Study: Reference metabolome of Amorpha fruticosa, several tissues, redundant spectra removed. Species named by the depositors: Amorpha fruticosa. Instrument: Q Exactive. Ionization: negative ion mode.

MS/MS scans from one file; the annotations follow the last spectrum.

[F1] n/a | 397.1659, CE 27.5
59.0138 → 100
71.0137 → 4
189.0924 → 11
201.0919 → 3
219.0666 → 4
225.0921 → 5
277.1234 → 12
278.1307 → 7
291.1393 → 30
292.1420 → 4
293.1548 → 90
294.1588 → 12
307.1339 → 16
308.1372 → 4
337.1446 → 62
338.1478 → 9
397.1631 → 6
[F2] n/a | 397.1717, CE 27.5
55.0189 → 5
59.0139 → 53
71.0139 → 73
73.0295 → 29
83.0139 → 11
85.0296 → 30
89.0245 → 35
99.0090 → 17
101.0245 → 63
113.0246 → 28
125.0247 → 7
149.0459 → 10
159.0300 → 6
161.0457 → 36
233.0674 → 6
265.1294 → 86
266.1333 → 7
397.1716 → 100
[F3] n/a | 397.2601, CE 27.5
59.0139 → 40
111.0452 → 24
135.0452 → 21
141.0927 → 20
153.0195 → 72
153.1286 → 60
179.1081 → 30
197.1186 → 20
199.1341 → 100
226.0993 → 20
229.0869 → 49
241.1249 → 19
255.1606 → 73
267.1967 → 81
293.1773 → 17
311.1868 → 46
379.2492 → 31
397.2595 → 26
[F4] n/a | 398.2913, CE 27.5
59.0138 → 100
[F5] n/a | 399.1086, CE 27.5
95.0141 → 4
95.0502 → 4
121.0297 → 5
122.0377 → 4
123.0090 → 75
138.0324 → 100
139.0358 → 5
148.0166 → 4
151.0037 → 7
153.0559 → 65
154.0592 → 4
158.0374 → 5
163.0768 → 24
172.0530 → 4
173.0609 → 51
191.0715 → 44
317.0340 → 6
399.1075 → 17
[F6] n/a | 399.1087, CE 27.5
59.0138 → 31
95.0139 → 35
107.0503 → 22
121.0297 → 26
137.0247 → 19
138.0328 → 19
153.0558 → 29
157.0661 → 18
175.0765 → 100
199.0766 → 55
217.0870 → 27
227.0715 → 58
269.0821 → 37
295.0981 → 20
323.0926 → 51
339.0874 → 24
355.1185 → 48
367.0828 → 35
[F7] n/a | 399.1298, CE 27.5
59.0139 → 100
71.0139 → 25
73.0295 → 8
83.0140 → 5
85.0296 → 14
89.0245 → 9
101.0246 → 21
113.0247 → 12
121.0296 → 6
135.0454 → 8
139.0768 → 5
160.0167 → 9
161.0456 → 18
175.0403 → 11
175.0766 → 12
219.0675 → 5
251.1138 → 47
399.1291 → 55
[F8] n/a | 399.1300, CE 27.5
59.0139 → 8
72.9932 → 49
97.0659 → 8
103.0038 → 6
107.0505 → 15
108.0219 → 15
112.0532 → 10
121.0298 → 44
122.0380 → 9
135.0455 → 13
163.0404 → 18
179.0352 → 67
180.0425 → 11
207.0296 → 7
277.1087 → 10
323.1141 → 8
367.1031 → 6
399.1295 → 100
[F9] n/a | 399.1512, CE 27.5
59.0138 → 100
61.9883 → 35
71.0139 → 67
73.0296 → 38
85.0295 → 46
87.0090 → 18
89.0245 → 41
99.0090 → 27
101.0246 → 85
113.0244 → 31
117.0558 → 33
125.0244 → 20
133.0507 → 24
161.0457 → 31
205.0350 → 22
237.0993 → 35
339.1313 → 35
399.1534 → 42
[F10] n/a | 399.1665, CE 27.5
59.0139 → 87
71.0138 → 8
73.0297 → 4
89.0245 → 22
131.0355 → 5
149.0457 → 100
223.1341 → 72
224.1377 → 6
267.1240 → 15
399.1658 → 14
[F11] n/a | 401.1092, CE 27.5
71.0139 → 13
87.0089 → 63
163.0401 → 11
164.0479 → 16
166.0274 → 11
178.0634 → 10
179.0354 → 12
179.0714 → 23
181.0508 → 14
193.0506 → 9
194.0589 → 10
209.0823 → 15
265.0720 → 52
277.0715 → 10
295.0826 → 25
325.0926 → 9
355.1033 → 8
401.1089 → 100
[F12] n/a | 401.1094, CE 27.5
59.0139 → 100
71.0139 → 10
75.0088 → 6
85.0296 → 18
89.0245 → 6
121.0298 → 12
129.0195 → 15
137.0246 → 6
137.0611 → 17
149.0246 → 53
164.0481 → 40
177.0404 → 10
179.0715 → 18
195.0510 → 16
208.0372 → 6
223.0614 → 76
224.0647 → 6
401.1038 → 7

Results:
F1 (397.1659): Best ion formula, uncertain: C23H25O6-. (p = 0.79).
Peak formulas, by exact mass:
59.0138: C2H3O2-
189.0924: C12H13O2-
225.0921: C15H13O2-
277.1234: C19H17O2-
291.1393: C20H19O2-
293.1548: C20H21O2-
307.1339: C20H19O3- loss of C3H6O3
337.1446: C21H21O4- loss of C2H4O2
397.1631: C23H25O6- precursor
F2 (397.1717): The ion is C16H29O11-.
Peak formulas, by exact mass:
55.0189: C3H3O-
59.0139: C2H3O2-
71.0139: C3H3O2-
73.0295: C3H5O2-
83.0139: C4H3O2-
85.0296: C4H5O2-
89.0245: C3H5O3-
99.0090: C4H3O3-
101.0245: C4H5O3-
113.0246: C5H5O3-
125.0247: C6H5O3-
149.0459: C5H9O5-
159.0300: C6H7O5-
161.0457: C6H9O5-
233.0674: C9H13O7-
265.1294: C11H21O7-
397.1716: C16H29O11- precursor
F3 (397.2601): Ion C22H37O6-, likely [M-H]- of C22H38O6; structure open.
Peak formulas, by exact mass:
59.0139: C2H3O2-
111.0452: C6H7O2-
135.0452: C8H7O2-
141.0927: C8H13O2-
153.0195: C7H5O4-
153.1286: C10H17O-
179.1081: C11H15O2-
197.1186: C11H17O3-
199.1341: C11H19O3-
255.1606: C14H23O4-
267.1967: C16H27O3-
311.1868: C17H27O5- loss of C5H10O
379.2492: C22H35O5- loss of H2O
397.2595: C22H37O6- precursor
F4 (398.2913): The ion is C22H40NO5-.
Peak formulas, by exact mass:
59.0138: C2H3O2-
F5 (399.1086): Ion C21H19O8-, likely [M-H]- of C21H20O8; structure open.
Candidates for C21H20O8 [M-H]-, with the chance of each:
COc1cc(C2c3cc4c(c(O)c3CC3COC(=O)C32)OCO4)cc(OC)c1O 0.14
other 0.86
Peak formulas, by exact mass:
95.0502: C6H7O-
121.0297: C7H5O2-
138.0324: C7H6O3-•
153.0559: C8H9O3-
163.0768: C10H11O2-
173.0609: C11H9O2-
191.0715: C11H11O3-
399.1075: C21H19O8- precursor
F6 (399.1087): The ion is C21H19O8-. (p = 0.99).
Peak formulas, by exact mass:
59.0138: C2H3O2-
95.0139: C5H3O2-
107.0503: C7H7O-
121.0297: C7H5O2-
137.0247: C7H5O3-
138.0328: C7H6O3-•
153.0558: C8H9O3-
157.0661: C11H9O-
175.0765: C11H11O2-
199.0766: C13H11O2-
217.0870: C13H13O3-
227.0715: C14H11O3-
269.0821: C16H13O4-
295.0981: C18H15O4-
323.0926: C19H15O5- loss of C2H4O3
339.0874: C19H15O6- loss of C2H4O2
355.1185: C20H19O6- loss of CO2
367.0828: C20H15O7- loss of CH4O
F7 (399.1298): Ion C18H23O10-, likely [M-H]- of C18H24O10; structure open. (p = 0.88).
Peak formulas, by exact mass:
59.0139: C2H3O2-
71.0139: C3H3O2-
73.0295: C3H5O2-
83.0140: C4H3O2-
85.0296: C4H5O2-
89.0245: C3H5O3-
101.0246: C4H5O3-
113.0247: C5H5O3-
121.0296: C7H5O2-
135.0454: C8H7O2-
139.0768: C8H11O2-
161.0456: C6H9O5-
175.0403: C10H7O3-
175.0766: C11H11O2-
219.0675: C12H11O4-
251.1138: C10H19O7-
399.1291: C18H23O10- precursor
F8 (399.1300): Ion C18H23O10-, likely [M-H]- of C18H24O10; structure open. (p = 0.95).
Peak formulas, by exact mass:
59.0139: C2H3O2-
72.9932: C2HO3-
97.0659: C6H9O-
103.0038: C3H3O4-
107.0505: C7H7O-
108.0219: C6H4O2-•
121.0298: C7H5O2-
122.0380: C7H6O2-•
135.0455: C8H7O2-
163.0404: C9H7O3-
179.0352: C9H7O4-
180.0425: C9H8O4-•
207.0296: C10H7O5-
277.1087: C15H17O5-
323.1141: C16H19O7- loss of C2H4O3
367.1031: C17H19O9- loss of CH4O
399.1295: C18H23O10- precursor
F9 (399.1512): The ion is C15H27O12-.
Peak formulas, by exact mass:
59.0138: C2H3O2-
71.0139: C3H3O2-
73.0296: C3H5O2-
85.0295: C4H5O2-
87.0090: C3H3O3-
89.0245: C3H5O3-
99.0090: C4H3O3-
101.0246: C4H5O3-
113.0244: C5H5O3-
117.0558: C5H9O3-
125.0244: C6H5O3-
133.0507: C5H9O4-
161.0457: C6H9O5-
205.0350: C7H9O7-
237.0993: C9H17O7-
399.1534: C15H27O12- precursor
F10 (399.1665): Ion C19H27O9-, likely [M-H]- of C19H28O9; structure open.
Peak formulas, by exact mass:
59.0139: C2H3O2-
71.0138: C3H3O2-
73.0297: C3H5O2-
89.0245: C3H5O3-
131.0355: C5H7O4-
149.0457: C5H9O5-
223.1341: C13H19O3-
267.1240: C14H19O5-
399.1658: C19H27O9- precursor
F11 (401.1092): The ion is C17H21O11-.
Peak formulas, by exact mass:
71.0139: C3H3O2-
87.0089: C3H3O3-
163.0401: C9H7O3-
164.0479: C9H8O3-•
166.0274: C8H6O4-•
178.0634: C10H10O3-•
179.0354: C9H7O4-
179.0714: C10H11O3-
181.0508: C9H9O4-
193.0506: C10H9O4-
194.0589: C10H10O4-•
209.0823: C11H13O4-
265.0720: C13H13O6-
277.0715: C14H13O6-
295.0826: C14H15O7-
325.0926: C15H17O8- loss of C2H4O3
355.1033: C16H19O9- loss of CH2O2
401.1089: C17H21O11- precursor
F12 (401.1094): The ion is C17H21O11-.
Peak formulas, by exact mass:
59.0139: C2H3O2-
71.0139: C3H3O2-
75.0088: C2H3O3-
85.0296: C4H5O2-
89.0245: C3H5O3-
121.0298: C7H5O2-
129.0195: C5H5O4-
137.0246: C7H5O3-
137.0611: C8H9O2-
149.0246: C8H5O3-
164.0481: C9H8O3-•
177.0404: C6H9O6-
179.0715: C10H11O3-
195.0510: C6H11O7-
223.0614: C11H11O5-
